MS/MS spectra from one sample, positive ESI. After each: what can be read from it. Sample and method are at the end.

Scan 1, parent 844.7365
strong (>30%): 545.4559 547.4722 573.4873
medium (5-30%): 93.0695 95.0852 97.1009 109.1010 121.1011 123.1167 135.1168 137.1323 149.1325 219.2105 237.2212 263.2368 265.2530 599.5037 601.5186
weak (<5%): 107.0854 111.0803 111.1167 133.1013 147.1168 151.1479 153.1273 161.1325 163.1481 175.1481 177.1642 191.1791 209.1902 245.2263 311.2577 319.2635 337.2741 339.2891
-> triacylglycerol; TG 50:4; C53H94O6; [M+NH4]+. Sum composition; the individual chains are not resolved. Retention time: 26.7 min.
Peak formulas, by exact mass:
- m/z 93.0695 C7H9+
- m/z 95.0852 C7H11+
- m/z 97.1009 C7H13+
- m/z 107.0854 C8H11+
- m/z 109.1010 C8H13+
- m/z 111.1167 C8H15+
- m/z 121.1011 C9H13+
- m/z 123.1167 C9H15+
- m/z 135.1168 C10H15+
- m/z 137.1323 C10H17+
- m/z 149.1325 C11H17+
- m/z 163.1481 C12H19+
- m/z 209.1902 C14H25O+
- m/z 219.2105 C16H27+
- m/z 237.2212 C16H29O+
- m/z 245.2263 C18H29+
- m/z 263.2368 C18H31O+
- m/z 265.2530 C18H33O+
- m/z 311.2577 C19H35O3+
- m/z 545.4559 C35H61O4+
- m/z 547.4722 C35H63O4+
- m/z 573.4873 C37H65O4+
- m/z 599.5037 C39H67O4+
- m/z 601.5186 C39H69O4+

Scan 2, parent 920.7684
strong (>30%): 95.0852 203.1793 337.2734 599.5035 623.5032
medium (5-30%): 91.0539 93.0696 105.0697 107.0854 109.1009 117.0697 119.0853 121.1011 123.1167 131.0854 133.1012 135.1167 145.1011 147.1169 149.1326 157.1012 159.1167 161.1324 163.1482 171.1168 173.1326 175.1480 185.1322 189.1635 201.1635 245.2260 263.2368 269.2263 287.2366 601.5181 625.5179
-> triacylglycerol; TG 56:8; C59H98O6; [M+NH4]+. Retention time: 26.7 min.
Peak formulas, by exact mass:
- m/z 91.0539 C7H7+
- m/z 93.0696 C7H9+
- m/z 95.0852 C7H11+
- m/z 105.0697 C8H9+
- m/z 107.0854 C8H11+
- m/z 109.1009 C8H13+
- m/z 117.0697 C9H9+
- m/z 119.0853 C9H11+
- m/z 121.1011 C9H13+
- m/z 123.1167 C9H15+
- m/z 131.0854 C10H11+
- m/z 133.1012 C10H13+
- m/z 135.1167 C10H15+
- m/z 145.1011 C11H13+
- m/z 147.1169 C11H15+
- m/z 149.1326 C11H17+
- m/z 157.1012 C12H13+
- m/z 159.1167 C12H15+
- m/z 161.1324 C12H17+
- m/z 163.1482 C12H19+
- m/z 171.1168 C13H15+
- m/z 173.1326 C13H17+
- m/z 175.1480 C13H19+
- m/z 185.1322 C14H17+
- m/z 189.1635 C14H21+
- m/z 201.1635 C15H21+
- m/z 203.1793 C15H23+
- m/z 245.2260 C18H29+
- m/z 263.2368 C18H31O+
- m/z 269.2263 C20H29+
- m/z 287.2366 C20H31O+
- m/z 337.2734 C21H37O3+
- m/z 599.5035 C39H67O4+
- m/z 601.5181 C39H69O4+
- m/z 623.5032 C41H67O4+
- m/z 625.5179 C41H69O4+

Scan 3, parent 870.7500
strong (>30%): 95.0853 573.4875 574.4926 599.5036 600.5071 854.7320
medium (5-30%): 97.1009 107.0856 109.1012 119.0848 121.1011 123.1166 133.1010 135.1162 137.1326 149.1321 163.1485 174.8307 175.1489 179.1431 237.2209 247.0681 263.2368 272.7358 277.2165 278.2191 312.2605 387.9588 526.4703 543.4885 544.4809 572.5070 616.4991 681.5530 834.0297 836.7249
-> [M+NH4]+ of TG 52:5, C55H96O6 (rule-based lipid annotation). Retention time: 26.7 min.
Peak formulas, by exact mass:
- m/z 95.0853 C7H11+
- m/z 97.1009 C7H13+
- m/z 107.0856 C8H11+
- m/z 109.1012 C8H13+
- m/z 119.0848 C9H11+
- m/z 121.1011 C9H13+
- m/z 123.1166 C9H15+
- m/z 133.1010 C10H13+
- m/z 135.1162 C10H15+
- m/z 137.1326 C10H17+
- m/z 149.1321 C11H17+
- m/z 163.1485 C12H19+
- m/z 175.1489 C13H19+
- m/z 179.1431 C12H19O+
- m/z 237.2209 C16H29O+
- m/z 263.2368 C18H31O+
- m/z 277.2165 C18H29O2+
- m/z 573.4875 C37H65O4+
- m/z 599.5036 C39H67O4+
- m/z 836.7249 C55H96O5+•
- m/z 854.7320 C55H98O6+•

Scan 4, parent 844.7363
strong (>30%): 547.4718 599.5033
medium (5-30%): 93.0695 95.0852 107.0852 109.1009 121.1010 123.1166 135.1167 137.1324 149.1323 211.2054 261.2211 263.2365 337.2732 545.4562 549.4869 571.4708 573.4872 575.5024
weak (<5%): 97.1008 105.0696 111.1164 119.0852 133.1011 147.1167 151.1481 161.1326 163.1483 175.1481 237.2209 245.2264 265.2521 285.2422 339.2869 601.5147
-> [M+NH4]+ of TG 50:4, C53H94O6 (rule-based lipid annotation). Retention time: 26.8 min.
Peak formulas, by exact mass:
- m/z 93.0695 C7H9+
- m/z 95.0852 C7H11+
- m/z 97.1008 C7H13+
- m/z 107.0852 C8H11+
- m/z 109.1009 C8H13+
- m/z 121.1010 C9H13+
- m/z 123.1166 C9H15+
- m/z 135.1167 C10H15+
- m/z 137.1324 C10H17+
- m/z 147.1167 C11H15+
- m/z 149.1323 C11H17+
- m/z 163.1483 C12H19+
- m/z 175.1481 C13H19+
- m/z 211.2054 C14H27O+
- m/z 245.2264 C18H29+
- m/z 261.2211 C18H29O+
- m/z 263.2365 C18H31O+
- m/z 285.2422 C17H33O3+
- m/z 337.2732 C21H37O3+
- m/z 545.4562 C35H61O4+
- m/z 547.4718 C35H63O4+
- m/z 549.4869 C35H65O4+
- m/z 571.4708 C37H63O4+
- m/z 573.4872 C37H65O4+
- m/z 575.5024 C37H67O4+
- m/z 599.5033 C39H67O4+

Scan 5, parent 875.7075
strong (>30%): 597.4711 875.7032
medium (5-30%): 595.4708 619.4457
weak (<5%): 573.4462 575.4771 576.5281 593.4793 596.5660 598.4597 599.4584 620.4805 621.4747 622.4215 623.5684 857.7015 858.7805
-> No annotation. Retention time: 26.9 min.

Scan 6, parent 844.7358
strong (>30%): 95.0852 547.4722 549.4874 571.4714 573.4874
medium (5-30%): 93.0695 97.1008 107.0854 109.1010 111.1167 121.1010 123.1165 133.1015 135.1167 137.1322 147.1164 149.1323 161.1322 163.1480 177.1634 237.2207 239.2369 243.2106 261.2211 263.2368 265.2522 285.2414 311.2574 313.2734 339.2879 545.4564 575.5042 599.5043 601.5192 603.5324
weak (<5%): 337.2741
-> [M+NH4]+ of TG 50:4, C53H94O6 (rule-based lipid annotation). Sum composition; the individual chains are not resolved. Retention time: 26.9 min.
Peak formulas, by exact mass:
- m/z 93.0695 C7H9+
- m/z 95.0852 C7H11+
- m/z 97.1008 C7H13+
- m/z 107.0854 C8H11+
- m/z 109.1010 C8H13+
- m/z 111.1167 C8H15+
- m/z 121.1010 C9H13+
- m/z 123.1165 C9H15+
- m/z 133.1015 C10H13+
- m/z 135.1167 C10H15+
- m/z 137.1322 C10H17+
- m/z 147.1164 C11H15+
- m/z 149.1323 C11H17+
- m/z 161.1322 C12H17+
- m/z 163.1480 C12H19+
- m/z 177.1634 C13H21+
- m/z 237.2207 C16H29O+
- m/z 239.2369 C16H31O+
- m/z 243.2106 C18H27+
- m/z 261.2211 C18H29O+
- m/z 263.2368 C18H31O+
- m/z 265.2522 C18H33O+
- m/z 285.2414 C17H33O3+
- m/z 311.2574 C19H35O3+
- m/z 313.2734 C19H37O3+
- m/z 337.2741 C21H37O3+
- m/z 339.2879 C21H39O3+
- m/z 545.4564 C35H61O4+
- m/z 547.4722 C35H63O4+
- m/z 549.4874 C35H65O4+
- m/z 571.4714 C37H63O4+
- m/z 573.4874 C37H65O4+
- m/z 575.5042 C37H67O4+
- m/z 599.5043 C39H67O4+
- m/z 601.5192 C39H69O4+
- m/z 603.5324 C39H71O4+

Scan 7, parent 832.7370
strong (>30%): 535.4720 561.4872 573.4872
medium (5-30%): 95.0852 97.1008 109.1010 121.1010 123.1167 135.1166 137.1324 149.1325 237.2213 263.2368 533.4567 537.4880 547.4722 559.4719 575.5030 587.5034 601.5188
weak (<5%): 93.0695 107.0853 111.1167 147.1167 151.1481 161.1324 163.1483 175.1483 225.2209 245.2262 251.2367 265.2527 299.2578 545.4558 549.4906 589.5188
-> Level 3: TG 49:3 | C52H94O6 | [M+NH4]+. Sum composition; the individual chains are not resolved. Retention time: 27.0 min.
Peak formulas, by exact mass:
- m/z 93.0695 C7H9+
- m/z 95.0852 C7H11+
- m/z 97.1008 C7H13+
- m/z 109.1010 C8H13+
- m/z 111.1167 C8H15+
- m/z 121.1010 C9H13+
- m/z 123.1167 C9H15+
- m/z 135.1166 C10H15+
- m/z 137.1324 C10H17+
- m/z 149.1325 C11H17+
- m/z 163.1483 C12H19+
- m/z 225.2209 C15H29O+
- m/z 237.2213 C16H29O+
- m/z 251.2367 C17H31O+
- m/z 263.2368 C18H31O+
- m/z 533.4567 C34H61O4+
- m/z 535.4720 C34H63O4+
- m/z 537.4880 C34H65O4+
- m/z 547.4722 C35H63O4+
- m/z 559.4719 C36H63O4+
- m/z 561.4872 C36H65O4+
- m/z 573.4872 C37H65O4+
- m/z 575.5030 C37H67O4+
- m/z 587.5034 C38H67O4+
- m/z 601.5188 C39H69O4+

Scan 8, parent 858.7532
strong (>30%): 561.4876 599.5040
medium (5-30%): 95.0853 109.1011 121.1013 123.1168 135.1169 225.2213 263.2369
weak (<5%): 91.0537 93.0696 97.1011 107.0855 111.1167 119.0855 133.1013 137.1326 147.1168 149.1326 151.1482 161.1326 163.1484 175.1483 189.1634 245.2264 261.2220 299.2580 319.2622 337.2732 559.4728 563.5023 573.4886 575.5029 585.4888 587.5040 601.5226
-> [M+NH4]+ of TG 51:4, C54H96O6 (rule-based lipid annotation). Retention time: 27.0 min.
Peak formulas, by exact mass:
- m/z 95.0853 C7H11+
- m/z 109.1011 C8H13+
- m/z 121.1013 C9H13+
- m/z 123.1168 C9H15+
- m/z 135.1169 C10H15+
- m/z 149.1326 C11H17+
- m/z 225.2213 C15H29O+
- m/z 245.2264 C18H29+
- m/z 263.2369 C18H31O+
- m/z 559.4728 C36H63O4+
- m/z 561.4876 C36H65O4+
- m/z 573.4886 C37H65O4+
- m/z 587.5040 C38H67O4+
- m/z 599.5040 C39H67O4+

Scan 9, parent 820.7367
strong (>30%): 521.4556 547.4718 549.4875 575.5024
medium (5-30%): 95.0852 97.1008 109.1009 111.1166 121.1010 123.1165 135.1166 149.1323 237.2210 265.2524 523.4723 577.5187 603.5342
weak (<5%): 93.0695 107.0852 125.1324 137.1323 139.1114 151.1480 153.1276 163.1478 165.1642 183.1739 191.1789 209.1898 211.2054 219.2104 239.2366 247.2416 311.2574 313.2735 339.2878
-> Lipid: TG 48:2 (C51H94O6, [M+NH4]+). Sum composition; the individual chains are not resolved. Retention time: 27.1 min.
Peak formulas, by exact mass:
- m/z 95.0852 C7H11+
- m/z 97.1008 C7H13+
- m/z 109.1009 C8H13+
- m/z 111.1166 C8H15+
- m/z 121.1010 C9H13+
- m/z 123.1165 C9H15+
- m/z 135.1166 C10H15+
- m/z 149.1323 C11H17+
- m/z 209.1898 C14H25O+
- m/z 211.2054 C14H27O+
- m/z 237.2210 C16H29O+
- m/z 265.2524 C18H33O+
- m/z 521.4556 C33H61O4+
- m/z 523.4723 C33H63O4+
- m/z 547.4718 C35H63O4+
- m/z 549.4875 C35H65O4+
- m/z 575.5024 C37H67O4+
- m/z 577.5187 C37H69O4+
- m/z 603.5342 C39H71O4+

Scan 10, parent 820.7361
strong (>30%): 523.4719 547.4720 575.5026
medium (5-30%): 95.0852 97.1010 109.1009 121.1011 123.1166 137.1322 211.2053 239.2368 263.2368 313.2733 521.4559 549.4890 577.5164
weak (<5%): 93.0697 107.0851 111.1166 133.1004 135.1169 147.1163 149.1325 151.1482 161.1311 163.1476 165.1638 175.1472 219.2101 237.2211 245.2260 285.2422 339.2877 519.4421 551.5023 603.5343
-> triacylglycerol; TG 48:2; C51H94O6; [M+NH4]+. Sum composition; the individual chains are not resolved. Retention time: 27.3 min.
Peak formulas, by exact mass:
- m/z 95.0852 C7H11+
- m/z 97.1010 C7H13+
- m/z 109.1009 C8H13+
- m/z 111.1166 C8H15+
- m/z 121.1011 C9H13+
- m/z 123.1166 C9H15+
- m/z 135.1169 C10H15+
- m/z 137.1322 C10H17+
- m/z 211.2053 C14H27O+
- m/z 239.2368 C16H31O+
- m/z 263.2368 C18H31O+
- m/z 313.2733 C19H37O3+
- m/z 521.4559 C33H61O4+
- m/z 523.4719 C33H63O4+
- m/z 547.4720 C35H63O4+
- m/z 549.4890 C35H65O4+
- m/z 575.5026 C37H67O4+
- m/z 577.5164 C37H69O4+

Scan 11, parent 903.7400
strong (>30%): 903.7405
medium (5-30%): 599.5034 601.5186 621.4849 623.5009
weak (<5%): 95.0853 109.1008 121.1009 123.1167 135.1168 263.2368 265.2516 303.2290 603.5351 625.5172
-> C57H100NaO6+; most likely C57H100O6 as [M+Na]+. No structure assigned. Likely class: Glycerolipids. Retention time: 27.3 min.
Peak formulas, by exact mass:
- m/z 95.0853 C7H11+
- m/z 109.1008 C8H13+
- m/z 263.2368 C18H31O+
- m/z 265.2516 C18H33O+
- m/z 303.2290 C18H32NaO2+
- m/z 599.5034 C39H67O4+
- m/z 603.5351 C39H71O4+
- m/z 903.7405 C57H100NaO6+ precursor

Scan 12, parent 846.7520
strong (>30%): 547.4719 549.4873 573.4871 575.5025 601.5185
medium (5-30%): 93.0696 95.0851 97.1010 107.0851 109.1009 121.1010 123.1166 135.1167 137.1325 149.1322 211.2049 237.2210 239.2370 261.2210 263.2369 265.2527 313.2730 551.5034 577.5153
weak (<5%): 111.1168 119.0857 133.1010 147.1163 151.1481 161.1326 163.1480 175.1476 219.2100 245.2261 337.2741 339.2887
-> [M+NH4]+ of TG 50:3, C53H96O6 (rule-based lipid annotation). Only the total of carbons and double bonds is known. Retention time: 27.3 min.
Peak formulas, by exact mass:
- m/z 93.0696 C7H9+
- m/z 95.0851 C7H11+
- m/z 97.1010 C7H13+
- m/z 107.0851 C8H11+
- m/z 109.1009 C8H13+
- m/z 121.1010 C9H13+
- m/z 123.1166 C9H15+
- m/z 133.1010 C10H13+
- m/z 135.1167 C10H15+
- m/z 137.1325 C10H17+
- m/z 149.1322 C11H17+
- m/z 161.1326 C12H17+
- m/z 163.1480 C12H19+
- m/z 211.2049 C14H27O+
- m/z 237.2210 C16H29O+
- m/z 239.2370 C16H31O+
- m/z 245.2261 C18H29+
- m/z 261.2210 C18H29O+
- m/z 263.2369 C18H31O+
- m/z 265.2527 C18H33O+
- m/z 313.2730 C19H37O3+
- m/z 337.2741 C21H37O3+
- m/z 547.4719 C35H63O4+
- m/z 549.4873 C35H65O4+
- m/z 551.5034 C35H67O4+
- m/z 573.4871 C37H65O4+
- m/z 575.5025 C37H67O4+
- m/z 601.5185 C39H69O4+

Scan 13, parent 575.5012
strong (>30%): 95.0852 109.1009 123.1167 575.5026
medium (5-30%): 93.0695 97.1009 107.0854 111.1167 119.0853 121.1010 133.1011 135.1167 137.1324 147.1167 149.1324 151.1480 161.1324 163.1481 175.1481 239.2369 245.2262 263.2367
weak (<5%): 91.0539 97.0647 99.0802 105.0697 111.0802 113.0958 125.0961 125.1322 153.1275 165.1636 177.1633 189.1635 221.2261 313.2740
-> Ion formula C37H67O4+; adduct and structure open. Likely class: Glycerolipids. Retention time: 27.3 min.
Peak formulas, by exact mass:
- m/z 91.0539 C7H7+
- m/z 93.0695 C7H9+
- m/z 95.0852 C7H11+
- m/z 97.1009 C7H13+
- m/z 105.0697 C8H9+
- m/z 107.0854 C8H11+
- m/z 109.1009 C8H13+
- m/z 111.1167 C8H15+
- m/z 119.0853 C9H11+
- m/z 121.1010 C9H13+
- m/z 123.1167 C9H15+
- m/z 133.1011 C10H13+
- m/z 135.1167 C10H15+
- m/z 137.1324 C10H17+
- m/z 147.1167 C11H15+
- m/z 149.1324 C11H17+
- m/z 151.1480 C11H19+
- m/z 161.1324 C12H17+
- m/z 163.1481 C12H19+
- m/z 165.1636 C12H21+
- m/z 175.1481 C13H19+
- m/z 189.1635 C14H21+
- m/z 221.2261 C16H29+
- m/z 239.2369 C16H31O+
- m/z 245.2262 C18H29+
- m/z 263.2367 C18H31O+
- m/z 313.2740 C19H37O3+
- m/z 575.5026 C37H67O4+ precursor

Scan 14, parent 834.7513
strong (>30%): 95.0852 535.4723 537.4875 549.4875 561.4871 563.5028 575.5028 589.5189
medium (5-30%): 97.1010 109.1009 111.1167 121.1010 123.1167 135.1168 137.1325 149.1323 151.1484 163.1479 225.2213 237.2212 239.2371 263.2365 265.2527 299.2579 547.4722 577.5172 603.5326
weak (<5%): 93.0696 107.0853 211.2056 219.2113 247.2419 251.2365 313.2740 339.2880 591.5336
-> Lipid: TG 49:2 (C52H96O6, [M+NH4]+). Retention time: 27.4 min.
Peak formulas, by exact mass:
- m/z 93.0696 C7H9+
- m/z 95.0852 C7H11+
- m/z 97.1010 C7H13+
- m/z 109.1009 C8H13+
- m/z 111.1167 C8H15+
- m/z 121.1010 C9H13+
- m/z 123.1167 C9H15+
- m/z 135.1168 C10H15+
- m/z 137.1325 C10H17+
- m/z 149.1323 C11H17+
- m/z 151.1484 C11H19+
- m/z 163.1479 C12H19+
- m/z 211.2056 C14H27O+
- m/z 225.2213 C15H29O+
- m/z 237.2212 C16H29O+
- m/z 239.2371 C16H31O+
- m/z 247.2419 C18H31+
- m/z 251.2365 C17H31O+
- m/z 263.2365 C18H31O+
- m/z 265.2527 C18H33O+
- m/z 299.2579 C18H35O3+
- m/z 313.2740 C19H37O3+
- m/z 535.4723 C34H63O4+
- m/z 537.4875 C34H65O4+
- m/z 547.4722 C35H63O4+
- m/z 549.4875 C35H65O4+
- m/z 561.4871 C36H65O4+
- m/z 563.5028 C36H67O4+
- m/z 575.5028 C37H67O4+
- m/z 577.5172 C37H69O4+
- m/z 589.5189 C38H69O4+
- m/z 603.5326 C39H71O4+

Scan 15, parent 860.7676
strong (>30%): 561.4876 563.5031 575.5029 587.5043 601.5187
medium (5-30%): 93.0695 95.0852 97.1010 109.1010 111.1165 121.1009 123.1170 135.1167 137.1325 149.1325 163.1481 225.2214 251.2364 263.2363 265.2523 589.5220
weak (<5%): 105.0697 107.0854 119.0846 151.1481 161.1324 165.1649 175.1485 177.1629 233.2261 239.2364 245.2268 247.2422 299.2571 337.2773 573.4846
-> triacylglycerol; TG 51:3; C54H98O6; [M+NH4]+. Retention time: 27.4 min.
Peak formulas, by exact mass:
- m/z 93.0695 C7H9+
- m/z 95.0852 C7H11+
- m/z 97.1010 C7H13+
- m/z 109.1010 C8H13+
- m/z 111.1165 C8H15+
- m/z 121.1009 C9H13+
- m/z 123.1170 C9H15+
- m/z 135.1167 C10H15+
- m/z 137.1325 C10H17+
- m/z 149.1325 C11H17+
- m/z 163.1481 C12H19+
- m/z 225.2214 C15H29O+
- m/z 239.2364 C16H31O+
- m/z 247.2422 C18H31+
- m/z 251.2364 C17H31O+
- m/z 263.2363 C18H31O+
- m/z 265.2523 C18H33O+
- m/z 561.4876 C36H65O4+
- m/z 563.5031 C36H67O4+
- m/z 575.5029 C37H67O4+
- m/z 587.5043 C38H67O4+
- m/z 601.5187 C39H69O4+

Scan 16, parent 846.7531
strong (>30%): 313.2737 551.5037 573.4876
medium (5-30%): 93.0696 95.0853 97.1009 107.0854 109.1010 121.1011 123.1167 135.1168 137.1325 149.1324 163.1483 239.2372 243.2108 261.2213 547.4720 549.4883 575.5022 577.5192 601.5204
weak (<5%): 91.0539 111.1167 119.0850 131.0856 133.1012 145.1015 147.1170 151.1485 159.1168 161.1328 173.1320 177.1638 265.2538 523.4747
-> triacylglycerol; TG 50:3; C53H96O6; [M+NH4]+. Retention time: 27.5 min.
Peak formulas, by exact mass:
- m/z 93.0696 C7H9+
- m/z 95.0853 C7H11+
- m/z 97.1009 C7H13+
- m/z 107.0854 C8H11+
- m/z 109.1010 C8H13+
- m/z 121.1011 C9H13+
- m/z 123.1167 C9H15+
- m/z 135.1168 C10H15+
- m/z 137.1325 C10H17+
- m/z 145.1015 C11H13+
- m/z 149.1324 C11H17+
- m/z 161.1328 C12H17+
- m/z 163.1483 C12H19+
- m/z 173.1320 C13H17+
- m/z 177.1638 C13H21+
- m/z 239.2372 C16H31O+
- m/z 243.2108 C18H27+
- m/z 261.2213 C18H29O+
- m/z 313.2737 C19H37O3+
- m/z 547.4720 C35H63O4+
- m/z 549.4883 C35H65O4+
- m/z 551.5037 C35H67O4+
- m/z 573.4876 C37H65O4+
- m/z 575.5022 C37H67O4+
- m/z 577.5192 C37H69O4+
- m/z 601.5204 C39H69O4+

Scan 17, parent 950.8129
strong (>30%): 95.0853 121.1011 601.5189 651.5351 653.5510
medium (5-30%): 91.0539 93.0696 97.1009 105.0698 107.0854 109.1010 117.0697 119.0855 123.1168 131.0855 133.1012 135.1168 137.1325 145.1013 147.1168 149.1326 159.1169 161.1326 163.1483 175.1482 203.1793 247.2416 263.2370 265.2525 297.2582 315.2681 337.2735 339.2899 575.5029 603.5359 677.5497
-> triacylglycerol; TG 58:7; C61H104O6; [M+NH4]+. Only the total of carbons and double bonds is known. Retention time: 27.5 min.
Peak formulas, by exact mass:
- m/z 91.0539 C7H7+
- m/z 93.0696 C7H9+
- m/z 95.0853 C7H11+
- m/z 97.1009 C7H13+
- m/z 105.0698 C8H9+
- m/z 107.0854 C8H11+
- m/z 109.1010 C8H13+
- m/z 117.0697 C9H9+
- m/z 119.0855 C9H11+
- m/z 121.1011 C9H13+
- m/z 123.1168 C9H15+
- m/z 131.0855 C10H11+
- m/z 133.1012 C10H13+
- m/z 135.1168 C10H15+
- m/z 137.1325 C10H17+
- m/z 145.1013 C11H13+
- m/z 147.1168 C11H15+
- m/z 149.1326 C11H17+
- m/z 159.1169 C12H15+
- m/z 161.1326 C12H17+
- m/z 163.1483 C12H19+
- m/z 175.1482 C13H19+
- m/z 203.1793 C15H23+
- m/z 247.2416 C18H31+
- m/z 263.2370 C18H31O+
- m/z 265.2525 C18H33O+
- m/z 297.2582 C22H33+
- m/z 315.2681 C22H35O+
- m/z 337.2735 C21H37O3+
- m/z 339.2899 C21H39O3+
- m/z 575.5029 C37H67O4+
- m/z 601.5189 C39H69O4+
- m/z 603.5359 C39H71O4+
- m/z 651.5351 C43H71O4+
- m/z 653.5510 C43H73O4+
- m/z 677.5497 C45H73O4+

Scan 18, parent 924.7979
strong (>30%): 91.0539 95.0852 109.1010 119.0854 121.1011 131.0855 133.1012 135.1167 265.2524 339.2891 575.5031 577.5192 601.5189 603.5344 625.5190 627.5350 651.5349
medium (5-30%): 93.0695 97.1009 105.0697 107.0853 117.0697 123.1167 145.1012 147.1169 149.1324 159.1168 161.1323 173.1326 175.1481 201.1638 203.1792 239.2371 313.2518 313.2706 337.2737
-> Level 3: TG 56:6 | C59H102O6 | [M+NH4]+. Retention time: 27.5 min.
Peak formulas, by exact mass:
- m/z 91.0539 C7H7+
- m/z 93.0695 C7H9+
- m/z 95.0852 C7H11+
- m/z 97.1009 C7H13+
- m/z 105.0697 C8H9+
- m/z 107.0853 C8H11+
- m/z 109.1010 C8H13+
- m/z 117.0697 C9H9+
- m/z 119.0854 C9H11+
- m/z 121.1011 C9H13+
- m/z 123.1167 C9H15+
- m/z 131.0855 C10H11+
- m/z 133.1012 C10H13+
- m/z 135.1167 C10H15+
- m/z 145.1012 C11H13+
- m/z 147.1169 C11H15+
- m/z 149.1324 C11H17+
- m/z 159.1168 C12H15+
- m/z 161.1323 C12H17+
- m/z 173.1326 C13H17+
- m/z 175.1481 C13H19+
- m/z 201.1638 C15H21+
- m/z 203.1792 C15H23+
- m/z 239.2371 C16H31O+
- m/z 265.2524 C18H33O+
- m/z 313.2518 C22H33O+
- m/z 337.2737 C21H37O3+
- m/z 339.2891 C21H39O3+
- m/z 575.5031 C37H67O4+
- m/z 577.5192 C37H69O4+
- m/z 601.5189 C39H69O4+
- m/z 603.5344 C39H71O4+
- m/z 625.5190 C41H69O4+
- m/z 627.5350 C41H71O4+
- m/z 651.5349 C43H71O4+

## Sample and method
Organism or sample type: Homo sapiens
Mass spectrometer: LTQ Velos ETD
Sample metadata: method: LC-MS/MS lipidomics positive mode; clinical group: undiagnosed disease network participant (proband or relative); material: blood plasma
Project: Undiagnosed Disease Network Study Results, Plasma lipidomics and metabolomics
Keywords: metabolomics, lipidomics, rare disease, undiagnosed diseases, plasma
